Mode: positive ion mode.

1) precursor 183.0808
strong (>30%): 105.034 [C7H5O+ benzoyl] 113.964
medium (5-30%): 95.086 123.080 131.974 141.959 159.970 183.081 [C13H11O+ precursor]
weak (<5%): 72.937 81.070 95.049 107.086 113.060 119.085 121.102 137.097 154.990 165.092
What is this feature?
Best structure, with high confidence: Benzophenone, O=C(c1ccccc1)c1ccccc1 (C13H10O, [M+H]+). tR 278 s.
Ranked candidates for C13H10O [M+H]+: Benzophenone, O=C(c1ccccc1)c1ccccc1, p=92%; not listed, p=8%

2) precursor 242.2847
strong (>30%): 242.284 [C16H36N+ precursor]
medium (5-30%): 57.071 [C4H9+ loss of C12H27N] 71.086 [C5H11+ loss of C11H25N] 130.159 [C8H20N+ loss of C8H16]
weak (<5%): 101.987 207.139
Annotation?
Composition C16H36N+; not identified further. tR 277 s.

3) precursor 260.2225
strong (>30%): 88.076 [C4H10NO+ loss of C10H20O2] 199.169 [C12H23O2+ loss of C2H7NO]
medium (5-30%): 70.066 [C4H8N+ loss of C10H22O3] 106.086 [C4H12NO2+ loss of C10H18O] 260.222 [C14H30NO3+ precursor]
weak (<5%): 67.950 70.949 78.112 107.959 116.964
Identity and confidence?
Likely formula C14H29NO3 ([M+H]+, ion C14H30NO3+). tR 236 s.
Ranked candidates for C14H29NO3 [M+H]+: N,N-bis(2-hydroxyethyl)decanamide, CCCCCCCCCC(=O)N(CCO)CCO, p=30%; 2-(2-hydroxyethylamino)ethyl decanoate, CCCCCCCCCC(=O)OCCNCCO, p=9%; not listed, p=61%

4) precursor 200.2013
strong (>30%): 130.123 [C7H16NO+ loss of C5H10] 200.201 [C12H26NO+ precursor]
medium (5-30%): 60.045 [C2H6NO+ loss of C10H20] 71.086 [C5H11+ loss of C7H15NO] 128.951 135.945 146.962 158.190 [C10H24N+ loss of C2H2O]
weak (<5%): 55.935 114.915 158.962
Which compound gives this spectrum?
Likely formula C12H25NO ([M+H]+, ion C12H26NO+). tR 292 s.

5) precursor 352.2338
strong (>30%): 69.070 [C5H9+] 123.117 [C9H15+] 155.143 [C10H19O+ loss of C6H15NO6] 185.154 [C11H21O2+ loss of C5H13NO5]
medium (5-30%): 57.070 [C4H9+] 81.070 [C6H9+] 83.086 [C6H11+] 99.081 [C6H11O+] 103.039 [C4H7O3+] 125.132 [C9H17+] 173.154 [C10H21O2+ loss of C6H13NO5] 215.166 238.963
weak (<5%): 59.050 [C3H7O+]
What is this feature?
Likely formula C16H30O7 ([M+NH4]+, ion C16H34NO7+). tR 323 s.

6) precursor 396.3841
strong (>30%): 85.065 [C5H9O+] 284.332 [C19H42N+ loss of C6H8O2] 396.384 [C25H50NO2+ precursor]
medium (5-30%): 61.067 113.060 [C6H9O2+] 312.718
What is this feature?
Composition C25H50NO2+; not identified further. tR 411 s.
Ranked candidates for C25H50NO2 [M]+: C=C(C)C(=O)OCC[N+](C)(CCCCCC)CCCCCCCCCCCC, p=13%; C=C(C)C(=O)OCC[N+](C)(C)CCCCCCCCCCCCCCCCC, p=8%; not listed, p=79%

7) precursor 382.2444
strong (>30%): 103.039 [C4H7O3+] 155.143 [C10H19O+] 185.154 [C11H21O2+ loss of C6H15NO6]
medium (5-30%): 57.070 [C4H9+] 61.029 [C2H5O2+] 69.070 [C5H9+] 81.070 [C6H9+] 83.086 [C6H11+] 99.081 [C6H11O+] 113.096 [C7H13O+] 123.117 [C9H15+] 173.153 [C10H21O2+] 215.165 [C12H23O3+ loss of C5H13NO5] 221.105
weak (<5%): 239.029 257.074
Annotation?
Likely formula C17H32O8 ([M+NH4]+, ion C17H36NO8+). tR 326 s.

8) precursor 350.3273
strong (>30%): 89.060 151.097 [C6H15O4+ loss of C13H29N]
medium (5-30%): 133.086 137.845 218.753
weak (<5%): 57.070 [C4H9+] 67.995 72.987 110.148
Identity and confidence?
Likely formula C19H40O4 ([M+NH4]+, ion C19H44NO4+). tR 369 s.
Ranked candidates for C19H40O4 [M+NH4]+: 2-[2-(2-tridecoxyethoxy)ethoxy]ethanol, CCCCCCCCCCCCCOCCOCCOCCO, p=50%; 2-[2-(2-tridecan-2-yloxyethoxy)ethoxy]ethanol, CCCCCCCCCCCC(C)OCCOCCOCCO, p=9%; not listed, p=41%

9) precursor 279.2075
strong (>30%): 149.024 219.175 [C15H23O+ loss of CH4N2O]
medium (5-30%): 57.070 [C4H9+] 85.994 123.081 [C8H11O+ loss of C8H16N2O] 161.887 163.113 180.997
Annotation?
Likely formula C16H26N2O2 ([M+H]+, ion C16H27N2O2+). tR 306 s.
Ranked candidates for C16H26N2O2 [M+H]+: CN(Cc1cc(C(C)(C)C)c(O)c(C(C)(C)C)c1)N=O (in silico), p=18%; (3,5-ditert-butyl-4-hydroxyphenyl)methylurea, CC(C)(C)c1cc(CNC(N)=O)cc(C(C)(C)C)c1O, p=13%; not listed, p=69%

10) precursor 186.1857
strong (>30%): 116.107 [C6H14NO+ loss of C5H10] 186.186 [C11H24NO+ precursor]
medium (5-30%): 71.086 [C5H11+ loss of C6H13NO] 84.960
weak (<5%): 165.811
What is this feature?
Likely formula C11H23NO ([M+H]+, ion C11H24NO+). tR 281 s.
Ranked candidates for C11H23NO [M+H]+: CCC(C)CNC(=O)C(C)C(C)C (in silico), p=12%; N-[(2S)-2-methylbutyl]hexanamide, CCCCCC(=O)NCC(C)CC, p=8%; 3-methyl-N-(2-methylbutyl)pentanamide, CCC(C)CNC(=O)CC(C)CC, p=8%; N-pentylhexanamide, CCCCCNC(=O)CCCCC, p=7%; not listed, p=65%

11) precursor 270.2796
strong (>30%): 158.154 [C9H20NO+ loss of C8H16] 270.280 [C17H36NO+ precursor]
medium (5-30%): 57.071 [C4H9+] 71.086 [C5H11+ loss of C12H25NO] 74.060 [C3H8NO+ loss of C14H28] 199.006
weak (<5%): 134.924
Best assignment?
Likely formula C17H35NO ([M+H]+, ion C17H36NO+). tR 389 s.
Ranked candidates for C17H35NO [M+H]+: N,N-bis(2-ethylhexyl)formamide, CCCCC(CC)CN(C=O)CC(CC)CCCC, p=28%; N,N-dioctylformamide, CCCCCCCCN(C=O)CCCCCCCC, p=6%; N-octylnonanamide, CCCCCCCCNC(=O)CCCCCCCC, p=4%; not listed, p=62%

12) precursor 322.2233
strong (>30%): 69.070 [C5H9+] 155.143 [C10H19O+ loss of C5H13NO5] 185.154 [C11H21O2+ loss of C4H11NO4]
medium (5-30%): 67.055 [C5H7+] 81.070 [C6H9+] 83.086 [C6H11+] 99.081 [C6H11O+] 123.117 [C9H15+ loss of C6H17NO6] 125.133 [C9H17+ loss of C6H15NO6] 141.128 [C9H17O+ loss of C6H15NO5] 173.154 [C10H21O2+ loss of C5H11NO4] 215.165 [C12H23O3+ loss of C3H9NO3] 262.873 312.745
What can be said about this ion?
Likely formula C15H28O6 ([M+NH4]+, ion C15H32NO6+). tR 320 s.
Ranked candidates for C15H28O6 [M+NH4]+: 9-(acetyloxymethoxy)nonoxymethyl acetate, CC(=O)OCOCCCCCCCCCOCOC(C)=O, p=16%; not listed, p=84%

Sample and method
Acquired on: Q Exactive
This injection: run type: blank
Data set: Pharm vs Control Skin study
MassIVE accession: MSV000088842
